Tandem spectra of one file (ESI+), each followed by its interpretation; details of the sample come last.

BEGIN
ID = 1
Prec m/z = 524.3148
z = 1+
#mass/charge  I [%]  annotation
320.127  22.72  C12H22N3O5S+
223.075  17.57
205.065  4.33
185.092  32.71  C8H13N2O3+
157.098  28.93  C7H13N2O2+
136.043  9.40  C4H10NO2S+
121.101  4.53  C9H13+
109.101  4.16  C8H13+
95.086  10.95  C7H11+
84.081  3.05
81.070  37.67  C6H9+
70.066  100.00  C4H8N+
69.070  4.41  C5H9+
END
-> C27H46N3O5S+; most likely C27H45N3O5S as [M+H]+. No structure assigned. Estimated probability 0.96. Retention time: 5.5 min.

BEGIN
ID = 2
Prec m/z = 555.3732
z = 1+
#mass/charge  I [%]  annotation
277.089  21.67
131.070  81.98  C6H11O3+
130.086  4.17
117.091  6.77  C6H13O2+
103.075  13.32
85.029  18.43
60.081  4.08
59.050  100.00  C3H7O+
57.034  4.17  C3H5O+
END
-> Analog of PPG (9) (CC(O)COC(C)COC(C)COC(C)COC(C)COC(C)COC(C)COC(C)COC(C)CO); mass difference +13.9793, +O -H2. Likely C27H54O11, observed as [M+H]+. The link is tentative. Retention time: 4.9 min.

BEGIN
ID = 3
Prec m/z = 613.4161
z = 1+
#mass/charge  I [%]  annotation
175.133  3.18
131.071  79.15  C6H11O3+
117.091  9.71  C6H13O2+
103.076  12.87  C5H11O2+
86.097  3.39
59.050  100.00  C3H7O+
END
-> Ion formula C30H61O12+; adduct and structure open. This ion alone may not settle the call. Estimated probability 0.97. Retention time: 5.2 min.

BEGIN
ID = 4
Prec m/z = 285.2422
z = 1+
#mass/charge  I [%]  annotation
285.243  100.00  C17H33O3+ (precursor)
261.887  9.23
123.116  7.46  C9H15+
109.101  11.41  C8H13+
95.086  43.48  C7H11+
91.078  8.18
85.101  20.53  C6H13+
83.086  10.19  C6H11+
81.070  9.48  C6H9+
71.086  55.52  C5H11+
69.070  14.23  C5H9+
57.070  67.58  C4H9+
57.034  18.37  C3H5O+
END
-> Ion formula C17H33O3+; adduct and structure open. Likely class: Glycerolipids. Estimated probability 1.00. Retention time: 5.4 min.

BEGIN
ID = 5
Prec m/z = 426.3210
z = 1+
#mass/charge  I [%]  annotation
396.358  7.18
373.274  42.21  C24H37O3+ (2 H2O + NH3 lost)
355.264  100.00  C24H35O2+ (H9NO3 lost)
213.164  10.25  C16H21+
199.149  7.04  C15H19+
161.133  11.60  C12H17+
147.117  7.54  C11H15+
133.101  8.48  C10H13+
121.102  6.77  C9H13+
109.102  9.28  C8H13+
107.086  8.56  C8H11+
105.070  8.80  C8H9+
95.086  9.10  C7H11+
84.081  8.45
END
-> Ion formula C24H44NO5+; adduct and structure open. Likely class: Steroids and steroid derivatives. Estimated probability 1.00. Retention time: 4.9 min.

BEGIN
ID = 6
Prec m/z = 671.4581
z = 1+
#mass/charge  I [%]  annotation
131.071  73.44  C6H11O3+
120.081  5.89
117.091  12.32  C6H13O2+
103.076  12.07  C5H11O2+
86.097  8.00
72.081  5.97
59.050  100.00  C3H7O+
57.034  5.43  C3H5O+
END
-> Ion formula C33H67O13+; adduct and structure open. This ion alone may not settle the call. Estimated probability 0.95. Retention time: 5.5 min.

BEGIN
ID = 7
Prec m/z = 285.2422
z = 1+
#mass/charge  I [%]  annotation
285.242  100.00  C17H33O3+ (precursor)
261.894  11.04
238.879  7.49
194.129  6.64
121.065  9.06  C8H9O+
109.101  22.63  C8H13+
95.086  35.55  C7H11+
85.101  15.30  C6H13+
81.070  15.54  C6H9+
71.086  38.82  C5H11+
69.070  7.59  C5H9+
67.055  6.59  C5H7+
57.070  50.63  C4H9+
57.034  10.58  C3H5O+
END
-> Ion formula C17H33O3+; adduct and structure open. Likely class: Glycerolipids. Estimated probability 1.00. Retention time: 6.0 min.

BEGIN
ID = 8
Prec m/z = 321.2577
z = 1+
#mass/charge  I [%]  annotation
321.259  100.00  C24H33+ (precursor)
279.211  3.73  C21H27+ (C3H6 lost)
265.196  10.96  C20H25+ (C4H8 lost)
213.164  3.44  C16H21+
211.149  4.43  C16H19+
173.133  4.34  C13H17+
159.117  4.66  C12H15+
150.045  3.17
145.101  5.48  C11H13+
133.102  3.67  C10H13+
109.102  4.96  C8H13+
107.086  3.27  C8H11+
105.070  3.27  C8H9+
95.086  5.18  C7H11+
END
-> Best ion formula, uncertain: C24H33+. Estimated probability 0.69. Retention time: 5.9 min.

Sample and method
Organism or sample type: Mus musculus
MS platform: Q Exactive
Study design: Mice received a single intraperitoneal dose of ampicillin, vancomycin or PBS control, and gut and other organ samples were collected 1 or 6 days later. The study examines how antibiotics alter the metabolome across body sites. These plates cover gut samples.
This injection: extract: methanol-water (1:1); method: reverse phase C18, positive ESI, Q Exactive
Title: ABX 3D Mouse Plates 1-16
MassIVE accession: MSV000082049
